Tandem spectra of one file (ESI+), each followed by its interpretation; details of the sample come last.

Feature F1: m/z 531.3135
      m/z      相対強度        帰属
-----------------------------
  70.0657       331  C4H8N+
  72.0814       260 C4H10N+
  84.0449       342 C4H6NO+
  84.0813       759 C5H10N+
  86.0969       360 C5H12N+
 101.0714       296 C4H9N2O+
 102.0553       107 C4H8NO2+
 129.1024       999 C6H13N2O+
 136.0758       282 C8H10NO+
 186.1236        64 C8H16N3O2+
 229.1550        97 C11H21N2O3+
 265.1163        64
 283.1398        92
 285.1548        91 C11H25O8+
 293.1122        73
 301.1501       120 C12H21N4O5+
 414.2348       177 C18H32N5O6+
 531.3174       401 C23H43N6O8+ (precursor)
C23H43N6O8+; most likely C23H42N6O8 as [M+H]+. No structure assigned. Retention 100 s.

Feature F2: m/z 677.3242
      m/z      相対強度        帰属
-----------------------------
  60.0451       135 C2H6NO+
  70.0657       199  C4H8N+
  72.0814       143 C4H10N+
  84.0449       242 C4H6NO+
  84.0812       518 C5H10N+
  86.0969       178 C5H12N+
 102.0553       209 C4H8NO2+
 126.0551       178 C6H8NO2+
 129.1024       325 C6H13N2O+
 130.0652       185  C9H8N+
 130.0865       151 C6H12NO2+
 132.0808       300 C9H10N+
 159.0917       999 C10H11N2+
 171.0769       121 C7H11N2O3+
 189.0868       270 C7H13N2O4+
 204.1342       254 C8H18N3O3+
 217.0819       387 C8H13N2O5+
 677.3243       881 C30H45N8O10+ (precursor)
C30H45N8O10+; most likely C30H44N8O10 as [M+H]+. No structure assigned. Retention 72 s.
Ranked candidates for C30H44N8O10 [M+H]+: 0.11 CC(NC(=O)C(CCC(=O)O)NC(=O)C(N)CO)C(=O)NC(Cc1c[nH]c2ccccc12)C(=O)NCC(=O)NC(CCCCN)C(=O)O (in silico) | 0.89 other

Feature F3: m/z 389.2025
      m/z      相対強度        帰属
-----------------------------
  70.0658       156  C4H8N+
  72.0813       551 C4H10N+
  83.0609        89 C4H7N2+
  84.0449       398 C4H6NO+
  84.0812       124 C5H10N+
  86.0969       999 C5H12N+
 101.0713       142 C4H9N2O+
 102.0553       255 C4H8NO2+
 129.0659       156 C5H9N2O2+
 132.1020       166 C6H14NO2+
 143.1179       217 C7H15N2O+
 171.1128       153 C8H15N2O2+
 201.0871        87 C8H13N2O4+
 201.1235        69 C9H17N2O3+
 219.1339       140 C9H19N2O4+
 243.1336        97 C11H19N2O4+
 258.1080       116 C10H16N3O5+
 371.1920        85 C16H27N4O6+
C16H29N4O7+; most likely C16H28N4O7 as [M+H]+. No structure assigned. Retention 92 s.

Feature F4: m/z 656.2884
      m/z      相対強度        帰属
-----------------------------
  70.0658       110  C4H8N+
  83.0610        85 C4H7N2+
  84.0450       114 C4H6NO+
  84.0811        52 C5H10N+
  86.0969        48 C5H12N+
  93.0452        79 C5H5N2+
 102.0554        67 C4H8NO2+
 110.0716       999 C5H8N3+
 136.0620        45 C5H6N5+
 176.0820       100 C9H10N3O+
 194.0925        94 C9H12N3O2+
 221.1037        42 C10H13N4O2+
 239.1136        79
 249.0977        57
 267.1084       183
 378.1411        48
 525.1943        46 C21H29N6O10+
 656.2867       214 C27H42N7O12+ (precursor)
C27H42N7O12+; most likely C27H41N7O12 as [M+H]+. No structure assigned. Retention 72 s.
Ranked candidates for C27H41N7O12 [M+H]+: 0.05 CC(C)CC(NC(=O)C(CCC(=O)O)NC(=O)C(CCC(=O)O)NC(=O)C(CCC(=O)O)NC(=O)C(N)Cc1cnc[nH]1)C(=O)O (in silico) | 0.05 CCC(C)C(NC(=O)C(CCC(=O)O)NC(=O)C(CCC(=O)O)NC(=O)C(CCC(=O)O)NC(=O)C(N)Cc1cnc[nH]1)C(=O)O (in silico) | 0.90 other

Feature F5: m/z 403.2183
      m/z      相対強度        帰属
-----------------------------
  70.0657       335  C4H8N+
  72.0814       403 C4H10N+
  84.0449       247 C4H6NO+
  84.0813       208 C5H10N+
  86.0969       999 C5H12N+
  90.0554        62 C3H8NO2+
 102.0553       214 C4H8NO2+
 110.0716        67 C5H8N3+
 129.1023       113 C6H13N2O+
 155.0816        54 C7H11N2O2+
 157.1335       110 C8H17N2O+
 173.0920        95 C7H13N2O3+
 185.1283        66 C9H17N2O2+
 201.0872       242 C8H13N2O4+
 203.1391       157 C9H19N2O3+
 215.1388        85 C10H19N2O3+
 314.1672        53
 403.2220        74 C17H31N4O7+ (precursor)
C17H31N4O7+; most likely C17H30N4O7 as [M+H]+. No structure assigned. Retention 70 s.

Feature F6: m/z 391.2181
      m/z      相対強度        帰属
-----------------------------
  56.0502       174  C3H6N+
  70.0657       449  C4H8N+
  74.0606       723 C3H8NO+
  84.0449       344 C4H6NO+
  84.0813       353 C5H10N+
  86.0969       826 C5H12N+
 112.0759       293 C6H10NO+
 129.1024       184 C6H13N2O+
 130.0863       999 C6H12NO2+
 132.1019       383 C6H14NO2+
 143.1180       326 C7H15N2O+
 149.0232       168 C8H5O3+
 157.0972       191 C7H13N2O2+
 175.1077       520 C7H15N2O3+
 185.0922       176 C8H13N2O3+
 189.1234       419 C8H17N2O3+
 203.1026       820 C8H15N2O4+
 329.1819       184 C14H25N4O5+
C16H31N4O7+; most likely C16H30N4O7 as [M+H]+. No structure assigned. Retention 78 s.
Ranked candidates for C16H30N4O7 [M+H]+: 0.05 CCC(C)C(NC(=O)CNC(=O)C(NC(=O)C(N)C(C)O)C(C)O)C(=O)O (in silico) | 0.05 CC(C)CC(NC(=O)CNC(=O)C(NC(=O)C(N)C(C)O)C(C)O)C(=O)O (in silico) | 0.90 other

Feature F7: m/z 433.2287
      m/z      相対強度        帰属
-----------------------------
  56.0502       106  C3H6N+
  70.0658       190  C4H8N+
  72.0814       304 C4H10N+
  74.0606       479 C3H8NO+
  84.0449       386 C4H6NO+
  84.0813        96 C5H10N+
  86.0969       999 C5H12N+
 102.0554       264 C4H8NO2+
 159.0764        86 C6H11N2O3+
 173.0921        85 C7H13N2O3+
 191.1027       368 C7H15N2O4+
 197.1285       119 C10H17N2O2+
 203.1029       105 C8H15N2O4+
 215.1390       260 C10H19N2O3+
 231.0975       123 C9H15N2O5+
 243.1338       114 C11H19N2O4+
 302.0977        84
 326.1707        91 C15H24N3O5+
C18H33N4O8+; most likely C18H32N4O8 as [M+H]+. No structure assigned. Retention 84 s.

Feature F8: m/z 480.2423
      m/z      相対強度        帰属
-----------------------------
  70.0658       582  C4H8N+
  71.0691        65
  72.0814       163 C4H10N+
  84.0450       151 C4H6NO+
  84.0812       155 C5H10N+
  86.0969       158 C5H12N+
 110.0716        91 C5H8N3+
 120.0809       376 C8H10N+
 129.1023        72 C6H13N2O+
 136.0758       103 C8H10NO+
 200.1025        69
 217.1179       145
 218.1213        96
 250.1529        57
 296.1570        93 C9H22N5O6+
 393.2106       135 C17H30N4NaO5+
 418.2429       121 C19H33N5NaO4+
 480.2434       999 C20H35N5NaO7+ (precursor)
C20H35N5NaO7+; most likely C20H35N5O7 as [M+Na]+. No structure assigned. Another ion of the same compound would help confirm this. Retention 95 s.

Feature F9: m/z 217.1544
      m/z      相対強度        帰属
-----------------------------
  69.0705        92   C5H9+
  70.0657       111  C4H8N+
  72.0814       155 C4H10N+
  86.0969       999 C5H12N+
 104.0710        39
 217.1549        43 C10H21N2O3+ (precursor)
C10H21N2O3+; most likely C10H20N2O3 as [M+H]+. No structure assigned. Retention 89 s.

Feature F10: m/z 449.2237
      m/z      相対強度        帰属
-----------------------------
  60.0451       550 C2H6NO+
  70.0658       299  C4H8N+
  74.0606       245 C3H8NO+
  84.0449       866 C4H6NO+
  86.0969       699 C5H12N+
  98.0604       245 C5H8NO+
 102.0553       716 C4H8NO2+
 116.0708       762 C5H10NO2+
 132.1020       366 C6H14NO2+
 143.0816       224 C6H11N2O2+
 161.0921       194 C6H13N2O3+
 171.0764       728 C7H11N2O3+
 189.0871       262 C7H13N2O4+
 197.1286       376 C10H17N2O2+
 243.1338       999 C11H19N2O4+
 261.1444       366 C11H21N2O5+
 300.1188       581 C12H18N3O6+
 318.1295       223 C12H20N3O7+
C18H33N4O9+; most likely C18H32N4O9 as [M+H]+. No structure assigned. Retention 99 s.
Ranked candidates for C18H32N4O9 [M+H]+: 0.12 CC(C)CC(NC(=O)C(CCC(=O)O)NC(=O)C(NC(=O)C(N)CO)C(C)O)C(=O)O (in silico) | 0.03 CCC(C)C(NC(=O)C(CCC(=O)O)NC(=O)C(NC(=O)C(N)CO)C(C)O)C(=O)O (in silico) | 0.85 other

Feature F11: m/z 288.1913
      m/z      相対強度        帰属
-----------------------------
  55.0550        52   C4H7+
  60.0451        23
  70.0657        70  C4H8N+
  72.0813       999 C4H10N+
  84.0449        24
  84.0812        79 C5H10N+
  86.0969       105 C5H12N+
 118.0863        55
 129.1023        51 C6H13N2O+
 143.1179       618 C7H15N2O+
 171.1127       399
 189.1232        28 C8H17N2O3+
 217.1551        25
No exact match. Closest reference: ValylIsoleucine, CCC(C)C(NC(=O)C(N)C(C)C)C(=O)O ([M+H]+ 231.1703), shifted by +57.0215 (+C2H3NO). So [M+H]+ of C13H25N3O4. The scaffold is a hypothesis. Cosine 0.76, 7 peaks. Retention 77 s.

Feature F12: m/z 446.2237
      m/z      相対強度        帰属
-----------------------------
  70.0658       507  C4H8N+
  72.0814       457 C4H10N+
  74.0607        88 C3H8NO+
  83.0609       120 C4H7N2+
  84.0449       499 C4H6NO+
  84.0813       291 C5H10N+
  86.0969       999 C5H12N+
  87.0558        93 C3H7N2O+
  88.0397       114 C3H6NO2+
 101.0714       179 C4H9N2O+
 102.0554       200 C4H8NO2+
 110.0717        81 C5H8N3+
 129.0657       113 C5H9N2O2+
 129.1024       173 C6H13N2O+
 133.0608        89 C4H9N2O3+
 143.1180        97 C7H15N2O+
 201.1233        98 C9H17N2O3+
 244.0927       102 C9H14N3O5+
C18H32N5O8+; most likely C18H31N5O8 as [M+H]+. No structure assigned. Retention 70 s.

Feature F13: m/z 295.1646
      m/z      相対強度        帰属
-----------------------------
  69.0704        30
  70.0657        25  C4H8N+
  72.0813        45 C4H10N+
  84.0449       156 C4H6NO+
  84.0812        51 C5H10N+
  86.0969       999 C5H12N+
  91.0546       115   C7H7+
 103.0544        22
 119.0493        96  C8H7O+
 120.0809       372 C8H10N+
 129.1023        30 C6H13N2O+
 136.0757       651 C8H10NO+
 165.0546        31
 166.0862       168 C9H12NO2+
 182.0812        99
 249.1598        32 C14H21N2O2+
 277.1176        30
 295.1646       136 C15H23N2O4+ (precursor)
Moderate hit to H-Tyr-Leu-OH, C(c1ccc(O)cc1)C(N)C(=O)NC(CC(C)C)C(=O)O; C15H22N2O4 as [M+H]+. The formula is firmer than the structure. The spectrum does not separate it from Ile-Tyr (CCC(C)C(N)C(=O)NC(Cc1ccc(O)cc1)C(=O)O). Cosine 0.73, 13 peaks. Retention 94 s.

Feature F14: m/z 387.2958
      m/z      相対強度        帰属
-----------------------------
  56.0502        26
  70.0657       174  C4H8N+
  72.0813        93 C4H10N+
  84.0449        21
  84.0812       999 C5H10N+
  85.0653        24
  86.0968        67 C5H12N+
 129.1387        67 C7H17N2+
 138.1277        41 C9H16N+
 183.1492       117 C10H19N2O+
 187.1075        26
 203.1028        29
 228.2067        50 C12H26N3O+
 256.2017        24
 274.2123        62 C13H28N3O3+
 387.2969       681 C19H39N4O4+ (precursor)
C19H39N4O4+; most likely C19H38N4O4 as [M+H]+. No structure assigned. Retention 78 s.

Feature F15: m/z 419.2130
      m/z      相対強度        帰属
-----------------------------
  60.0451       259 C2H6NO+
  70.0658       628  C4H8N+
  72.0814       725 C4H10N+
  74.0606       251 C3H8NO+
  84.0449       410 C4H6NO+
  84.0813       238 C5H10N+
  86.0969       999 C5H12N+
 102.0553       283 C4H8NO2+
 131.0817       153 C5H11N2O2+
 132.1019       122 C6H14NO2+
 159.0766       164 C6H11N2O3+
 173.1284       297 C8H17N2O2+
 201.0871       222 C8H13N2O4+
 201.1234       219 C9H17N2O3+
 203.1388       122 C9H19N2O3+
 217.0818       184 C8H13N2O5+
 243.1338       112 C11H19N2O4+
 288.1172       117
C17H31N4O8+; most likely C17H30N4O8 as [M+H]+. No structure assigned. Retention 79 s.

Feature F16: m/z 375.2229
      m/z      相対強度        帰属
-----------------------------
  56.0502       142  C3H6N+
  60.0451       166 C2H6NO+
  70.0658       324  C4H8N+
  72.0814       999 C4H10N+
  84.0449       369 C4H6NO+
  84.0813       279 C5H10N+
  86.0969       953 C5H12N+
  87.0558       189 C3H7N2O+
 102.0553       206 C4H8NO2+
 129.1024       204 C6H13N2O+
 132.1019       115 C6H14NO2+
 143.1180       155 C7H15N2O+
 173.1284       420 C8H17N2O2+
 175.1078       281 C7H15N2O3+
 189.1235       101 C8H17N2O3+
 201.1234       230 C9H17N2O3+
 216.0978       121 C8H14N3O4+
 244.0926       197 C9H14N3O5+
C16H31N4O6+; most likely C16H30N4O6 as [M+H]+. No structure assigned. Retention 103 s.

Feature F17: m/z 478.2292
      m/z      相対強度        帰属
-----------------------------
  60.0451        23
  70.0657       646  C4H8N+
  72.0813        32
  84.0450        67 C4H6NO+
  84.0812        54 C5H10N+
  86.0969       112 C5H12N+
 101.0711        22
 103.0542        25
 120.0810       999 C8H10N+
 129.1024        36
 131.0492        29
 165.1022       179 C9H13N2O+
 186.0917        31
 203.1026       749 C8H15N2O4+
 242.0810        32
 259.1074        55
 276.1340       233 C14H18N3O3+
C22H32N5O7+; most likely C22H31N5O7 as [M+H]+. No structure assigned. Retention 77 s.
Ranked candidates for C22H31N5O7 [M+H]+: 0.21 NC(=O)CCC(NC(=O)C(N)Cc1ccccc1)C(=O)N1CCCC1C(=O)NC(CO)C(=O)O (in silico) | 0.79 other

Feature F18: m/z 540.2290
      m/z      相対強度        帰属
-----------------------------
  60.0450        59 C2H6NO+
  70.0657       179  C4H8N+
  72.0814       277 C4H10N+
  84.0449        81 C4H6NO+
  84.0813       104 C5H10N+
  86.0968        88 C5H12N+
  91.0547        66   C7H7+
 110.0715       271 C5H8N3+
 119.0493        72  C8H7O+
 120.0810        92 C8H10N+
 129.1024        96 C6H13N2O+
 136.0758       999 C8H10NO+
 156.0766        83 C6H10N3O2+
 159.1128        98 C7H15N2O2+
 175.0709        56
 302.1332        53
 348.1187       166 C16H18N3O6+
 366.1298       151 C16H20N3O7+
C23H34N5O10+; most likely C23H33N5O10 as [M+H]+. No structure assigned. Class: Polypeptides. Retention 73 s.
Ranked candidates for C23H33N5O10 [M+H]+: 0.16 CC(C)C(NC(=O)C(Cc1ccc(O)cc1)NC(=O)C(CO)NC(=O)C(N)CC(=O)O)C(=O)NCC(=O)O (in silico) | 0.84 other

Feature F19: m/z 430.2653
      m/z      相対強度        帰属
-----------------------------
  69.0705        55   C5H9+
  70.0658       348  C4H8N+
  72.0814       471 C4H10N+
  84.0449       209 C4H6NO+
  84.0813       152 C5H10N+
  86.0969       999 C5H12N+
 101.0714        50 C4H9N2O+
 129.1024        97 C6H13N2O+
 130.0500       362 C5H8NO3+
 143.1180       146 C7H15N2O+
 147.0764       620 C5H11N2O3+
 171.1127       150 C8H15N2O2+
 215.1387        56
 216.1422        50
 229.1545        47 C11H21N2O3+
 260.1602       394 C11H22N3O4+
 284.1966        98 C14H26N3O3+
 430.2657        83 C19H36N5O6+ (precursor)
C19H36N5O6+; most likely C19H35N5O6 as [M+H]+. No structure assigned. Retention 103 s.

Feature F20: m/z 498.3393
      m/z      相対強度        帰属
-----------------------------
  70.0657       796  C4H8N+
  72.0814       160 C4H10N+
  84.0449        68 C4H6NO+
  84.0812        96 C5H10N+
  86.0969       653 C5H12N+
 110.0716        61 C5H8N3+
 112.0872        53 C5H10N3+
 115.0869        72 C5H11N2O+
 116.0709        41 C5H10NO2+
 120.0808        40 C8H10N+
 136.0757        35 C8H10NO+
 140.0819       108 C6H10N3O+
 158.0922        64 C6H12N3O2+
 175.1190       183 C6H15N4O2+
 199.1803        88 C11H23N2O+
 255.1449       157
 272.1714       115 C11H22N5O3+
 498.3392       999 C23H44N7O5+ (precursor)
Composition C23H44N7O5+; not identified further. Retention 91 s.

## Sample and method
Species: Golden Syrian hamster
Mass spectrometer: Q Exactive Plus
Study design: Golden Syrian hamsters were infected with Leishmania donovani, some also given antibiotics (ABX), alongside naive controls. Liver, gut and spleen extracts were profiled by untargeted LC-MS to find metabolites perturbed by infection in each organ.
Sample: health: infected with Leishmania donovani; material: gut; method: C8 column, positive mode, Q Exactive Plus; treatment: antibiotics
Title: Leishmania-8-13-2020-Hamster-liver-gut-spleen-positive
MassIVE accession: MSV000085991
